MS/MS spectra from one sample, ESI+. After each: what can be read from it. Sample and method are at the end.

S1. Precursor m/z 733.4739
**big peaks (30-100%)** 154.121 [C9H16NO+]	304.153 [C17H22NO4+]	336.179 [C18H26NO5+]	458.253 [C26H36NO6+]	701.448 [C38H61N4O8+ (loss of CH4O)]	733.474 [C39H65N4O9+ precursor]
**mid-size peaks (10-30%)** 310.200 [C17H28NO4+]	459.256	521.319	702.451
-> C39H65N4O9+; most likely C39H64N4O9 as [M+H]+. No structure assigned. tR 3.1 min.

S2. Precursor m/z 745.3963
**big peaks (30-100%)** 384.193
**mid-size peaks (10-30%)** 385.194	402.203
**small peaks (0-10%)** 195.003	250.083 [C14H13NNaO2+]	381.289 [C25H37N2O+]	383.171 [C23H24N2NaO2+]	385.152
-> The ion is C48H54N2NaO4+. tR 7.8 min.

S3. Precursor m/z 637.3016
**big peaks (30-100%)** 559.269 [C35H35N4O3+ (loss of C2H6O3)]	637.303 [C37H41N4O6+ precursor]
**mid-size peaks (10-30%)** 560.275	578.296	587.266 [C36H35N4O4+ (loss of CH6O2)]	619.287 [C37H39N4O5+ (loss of H2O)]
**small peaks (0-10%)** 473.237 [C24H33N4O6+ (loss of C13H8)]	503.242	549.285 [C34H37N4O3+ (loss of C3H4O3)]	561.281
-> C37H41N4O6+; most likely C37H40N4O6 as [M+H]+. No structure assigned. tR 9.0 min.

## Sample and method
Organism: Alcyonacea (coral)
Instrument: maXis 4G
Preparation in this study: Extracts analysed on a maXis 4G Q-TOF mass spectrometer.
Material: coral extract
Method: maXis 4G, LC-MS/MS
Dataset: SIO coral
Tags: coral
